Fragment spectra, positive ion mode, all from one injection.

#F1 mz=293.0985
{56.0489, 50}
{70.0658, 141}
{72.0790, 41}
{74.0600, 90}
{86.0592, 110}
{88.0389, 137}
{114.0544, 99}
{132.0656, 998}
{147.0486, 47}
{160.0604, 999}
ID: EDTA, C10H16N2O8, [M+H]+, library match (level 2). SMILES O=C(O)CN(CCN(CC(=O)O)CC(=O)O)CC(=O)O.
Fragment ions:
  160.0604 = C6H10NO4+
  132.0656 = C5H10NO3+
  114.0544 = C5H8NO2+
  88.0389 = C3H6NO2+
  86.0592 = C4H8NO+
  74.0600 = C3H8NO+
  56.0489 = C3H6N+

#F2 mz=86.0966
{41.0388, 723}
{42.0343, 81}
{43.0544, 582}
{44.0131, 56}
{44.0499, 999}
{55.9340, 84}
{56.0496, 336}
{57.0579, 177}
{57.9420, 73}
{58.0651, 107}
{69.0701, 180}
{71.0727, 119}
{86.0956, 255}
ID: Composition C5H12N+; not identified further. Estimated probability 1.00.
Fragment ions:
  86.0956 = C5H12N+ precursor
  69.0701 = C5H9+ (loss of NH3)
  58.0651 = C3H8N+ (loss of C2H4)
  56.0496 = C3H6N+ (loss of C2H6)
  44.0499 = C2H6N+ (loss of C3H6)
  43.0544 = C3H7+ (loss of C2H5N)
  42.0343 = C2H4N+ (loss of C3H8)
  41.0388 = C3H5+ (loss of C2H7N)

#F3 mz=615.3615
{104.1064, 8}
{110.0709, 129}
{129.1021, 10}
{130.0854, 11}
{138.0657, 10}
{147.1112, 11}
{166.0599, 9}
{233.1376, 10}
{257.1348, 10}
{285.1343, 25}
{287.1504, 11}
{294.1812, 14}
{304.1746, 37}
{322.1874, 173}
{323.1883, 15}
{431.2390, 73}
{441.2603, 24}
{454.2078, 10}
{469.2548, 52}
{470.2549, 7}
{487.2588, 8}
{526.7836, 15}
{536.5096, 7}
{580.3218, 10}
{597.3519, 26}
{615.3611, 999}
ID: C30H47N8O6+; most likely C30H46N8O6 as [M+H]+. No structure assigned. Likely class: Polypeptides. Estimated probability 0.95.
Fragment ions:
  615.3611 = C30H47N8O6+ precursor
  597.3519 = C30H45N8O5+ (loss of H2O)
  580.3218 = C30H42N7O5+ (loss of H2O + NH3)
  469.2548 = C24H33N6O4+
  454.2078 = C23H28N5O5+
  441.2603 = C23H33N6O3+
  431.2390 = C21H31N6O4+
  322.1874 = C15H24N5O3+
  304.1746 = C14H26NO6+
  294.1812 = C15H24N3O3+
  287.1504 = C15H19N4O2+
  285.1343 = C15H17N4O2+
  257.1348 = C9H17N6O3+
  233.1376 = C11H21O5+
  138.0657 = C6H8N3O+
  130.0854 = C6H12NO2+
  129.1021 = C6H13N2O+
  110.0709 = C5H8N3+
  104.1064 = C5H14NO+

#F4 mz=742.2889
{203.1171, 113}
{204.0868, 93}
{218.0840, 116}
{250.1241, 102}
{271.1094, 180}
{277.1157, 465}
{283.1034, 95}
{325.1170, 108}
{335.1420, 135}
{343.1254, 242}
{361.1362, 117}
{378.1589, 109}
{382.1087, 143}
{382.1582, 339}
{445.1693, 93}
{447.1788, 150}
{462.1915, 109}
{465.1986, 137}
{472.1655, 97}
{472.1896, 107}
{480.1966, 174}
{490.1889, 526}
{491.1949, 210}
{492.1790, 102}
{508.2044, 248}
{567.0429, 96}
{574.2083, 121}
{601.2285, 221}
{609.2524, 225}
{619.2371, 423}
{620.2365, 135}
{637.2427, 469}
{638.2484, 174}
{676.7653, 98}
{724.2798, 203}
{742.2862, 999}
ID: No confident match or formula.

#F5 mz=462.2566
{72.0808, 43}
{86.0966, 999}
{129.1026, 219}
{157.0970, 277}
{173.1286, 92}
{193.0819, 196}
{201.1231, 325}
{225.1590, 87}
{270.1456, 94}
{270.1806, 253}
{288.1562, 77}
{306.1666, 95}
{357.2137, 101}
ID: C19H36N5O8+; most likely C19H35N5O8 as [M+H]+. No structure assigned. Estimated probability 0.99.
Fragment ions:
  357.2137 = C16H29N4O5+
  270.1806 = C13H24N3O3+
  225.1590 = C12H21N2O2+
  201.1231 = C9H17N2O3+
  193.0819 = C6H13N2O5+
  173.1286 = C8H17N2O2+
  157.0970 = C7H13N2O2+
  129.1026 = C6H13N2O+
  86.0966 = C5H12N+
  72.0808 = C4H10N+

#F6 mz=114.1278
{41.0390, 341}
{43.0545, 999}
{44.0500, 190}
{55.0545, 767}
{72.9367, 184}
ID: Composition C7H16N+; not identified further. Estimated probability 1.00.
Fragment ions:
  55.0545 = C4H7+ (loss of C3H9N)
  44.0500 = C2H6N+ (loss of C5H10)
  43.0545 = C3H7+ (loss of C4H9N)
  41.0390 = C3H5+ (loss of C4H11N)

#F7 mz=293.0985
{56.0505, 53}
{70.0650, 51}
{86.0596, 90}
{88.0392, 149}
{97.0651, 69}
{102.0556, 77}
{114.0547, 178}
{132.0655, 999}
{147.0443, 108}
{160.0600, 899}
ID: Putatively EDTA (C10H16N2O8, [M+H]+): C(CN(CC(=O)O)CC(=O)O)N(CC(=O)O)CC(=O)O.
Fragment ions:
  160.0600 = C6H10NO4+
  132.0655 = C5H10NO3+
  114.0547 = C5H8NO2+
  102.0556 = C4H8NO2+
  88.0392 = C3H6NO2+
  86.0596 = C4H8NO+

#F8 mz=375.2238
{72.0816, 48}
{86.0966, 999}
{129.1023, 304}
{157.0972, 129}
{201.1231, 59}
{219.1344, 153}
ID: C16H31N4O6+; most likely C16H30N4O6 as [M+H]+. No structure assigned. Likely class: Polypeptides. Estimated probability 1.00.
Structure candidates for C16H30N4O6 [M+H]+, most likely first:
  CC(C)CC(NC(=O)C(NC(=O)CN)C(C)C)C(=O)NC(CO)C(=O)O (in silico) 0.06
  CCC(C)C(NC(=O)C(NC(=O)CN)C(C)C)C(=O)NC(CO)C(=O)O (in silico) 0.04
  other 0.90
Fragment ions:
  219.1344 = C9H19N2O4+
  201.1231 = C9H17N2O3+
  157.0972 = C7H13N2O2+
  129.1023 = C6H13N2O+
  86.0966 = C5H12N+
  72.0816 = C4H10N+

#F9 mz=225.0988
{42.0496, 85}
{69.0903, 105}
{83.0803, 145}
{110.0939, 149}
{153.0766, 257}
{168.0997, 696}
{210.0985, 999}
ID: Not annotated.

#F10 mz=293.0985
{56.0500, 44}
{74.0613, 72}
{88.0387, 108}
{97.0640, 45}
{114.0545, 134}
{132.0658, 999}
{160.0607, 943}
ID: C10H16N2O8, seen as [M+H]+. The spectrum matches EDTA, OC(=O)CN(CCN(CC(=O)O)CC(=O)O)CC(=O)O (MSI level 2).
Fragment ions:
  160.0607 = C6H10NO4+
  132.0658 = C5H10NO3+
  114.0545 = C5H8NO2+
  88.0387 = C3H6NO2+
  56.0500 = C3H6N+

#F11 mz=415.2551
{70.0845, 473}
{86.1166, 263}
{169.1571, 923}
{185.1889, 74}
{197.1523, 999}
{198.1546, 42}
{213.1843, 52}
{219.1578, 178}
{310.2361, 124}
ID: No confident match or formula.

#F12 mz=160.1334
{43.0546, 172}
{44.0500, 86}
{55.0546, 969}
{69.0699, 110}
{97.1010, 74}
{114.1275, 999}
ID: Composition C8H18NO2+; not identified further. Estimated probability 1.00.
Fragment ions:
  114.1275 = C7H16N+ (loss of CH2O2)
  97.1010 = C7H13+ (loss of CH5NO2)
  69.0699 = C5H9+ (loss of C3H9NO2)
  55.0546 = C4H7+
  44.0500 = C2H6N+
  43.0546 = C3H7+

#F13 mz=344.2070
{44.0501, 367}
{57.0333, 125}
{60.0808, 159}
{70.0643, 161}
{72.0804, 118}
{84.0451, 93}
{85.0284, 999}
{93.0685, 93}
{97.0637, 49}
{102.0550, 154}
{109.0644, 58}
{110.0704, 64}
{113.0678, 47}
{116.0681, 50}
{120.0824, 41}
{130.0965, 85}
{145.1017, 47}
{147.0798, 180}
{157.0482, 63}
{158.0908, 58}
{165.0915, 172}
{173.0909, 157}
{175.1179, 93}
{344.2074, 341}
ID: Fragments are those of a acylcarnitine. Mass fits CAR 10:2;O2, C17H29NO6, as [M+H]+.
Fragment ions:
  344.2074 = C17H30NO6+ precursor
  165.0915 = C10H13O2+
  147.0798 = C10H11O+
  145.1017 = C11H13+
  109.0644 = C7H9O+
  102.0550 = C4H8NO2+
  85.0284 = C4H5O2+
  84.0451 = C4H6NO+
  72.0804 = C4H10N+
  70.0643 = C4H8N+
  60.0808 = C3H10N+
  57.0333 = C3H5O+
  44.0501 = C2H6N+

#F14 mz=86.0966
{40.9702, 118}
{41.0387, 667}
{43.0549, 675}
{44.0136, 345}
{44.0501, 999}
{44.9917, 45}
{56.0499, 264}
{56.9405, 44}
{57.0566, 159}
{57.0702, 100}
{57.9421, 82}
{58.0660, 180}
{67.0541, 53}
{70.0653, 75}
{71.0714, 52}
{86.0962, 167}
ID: C5H12N+; most likely C5H11N as [M+H]+. No structure assigned. Estimated probability 0.84.
Structure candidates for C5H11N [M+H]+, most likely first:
  1-propylaziridine, CCCN1CC1 0.05
  3-methylbutan-1-imine, CC(C)CC=N 0.05
  pentan-2-imine, CCCC(C)=N 0.04
  other 0.86
Fragment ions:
  86.0962 = C5H12N+ precursor
  70.0653 = C4H8N+ (loss of CH4)
  58.0660 = C3H8N+ (loss of C2H4)
  57.0702 = C4H9+ (loss of CH3N)
  56.0499 = C3H6N+ (loss of C2H6)
  44.0501 = C2H6N+ (loss of C3H6)
  43.0549 = C3H7+ (loss of C2H5N)
  41.0387 = C3H5+ (loss of C2H7N)

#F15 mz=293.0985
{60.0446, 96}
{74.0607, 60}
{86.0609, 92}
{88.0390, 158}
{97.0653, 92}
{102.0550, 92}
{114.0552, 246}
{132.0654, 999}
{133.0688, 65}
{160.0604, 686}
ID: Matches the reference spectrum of EDTA. Formula C10H16N2O8, ion [M+H]+, structure O=C(O)CN(CCN(CC(=O)O)CC(=O)O)CC(=O)O.
Fragment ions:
  160.0604 = C6H10NO4+
  132.0654 = C5H10NO3+
  114.0552 = C5H8NO2+
  102.0550 = C4H8NO2+
  88.0390 = C3H6NO2+
  86.0609 = C4H8NO+
  74.0607 = C3H8NO+
  60.0446 = C2H6NO+

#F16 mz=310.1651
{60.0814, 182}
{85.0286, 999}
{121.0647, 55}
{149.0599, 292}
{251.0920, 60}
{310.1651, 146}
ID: Composition C16H24NO5+; not identified further. Likely class: Fatty Acyls. Estimated probability 0.94.
Fragment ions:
  310.1651 = C16H24NO5+ precursor
  251.0920 = C13H15O5+ (loss of C3H9N)
  149.0599 = C9H9O2+
  121.0647 = C8H9O+
  85.0286 = C4H5O2+
  60.0814 = C3H10N+

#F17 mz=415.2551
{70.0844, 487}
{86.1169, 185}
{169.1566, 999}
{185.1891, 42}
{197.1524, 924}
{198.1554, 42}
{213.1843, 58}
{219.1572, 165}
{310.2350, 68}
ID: Not annotated.

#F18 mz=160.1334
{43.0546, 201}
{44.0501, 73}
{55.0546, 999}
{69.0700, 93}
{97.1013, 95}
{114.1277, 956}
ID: Composition C8H18NO2+; not identified further. Estimated probability 1.00.
Fragment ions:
  114.1277 = C7H16N+ (loss of CH2O2)
  97.1013 = C7H13+ (loss of CH5NO2)
  69.0700 = C5H9+ (loss of C3H9NO2)
  55.0546 = C4H7+
  44.0501 = C2H6N+
  43.0546 = C3H7+

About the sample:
Organism or sample type: Homo sapiens
Mass spectrometer: 6545 Q-TOF LC/MS
Dose: 50 uL injection
Dataset: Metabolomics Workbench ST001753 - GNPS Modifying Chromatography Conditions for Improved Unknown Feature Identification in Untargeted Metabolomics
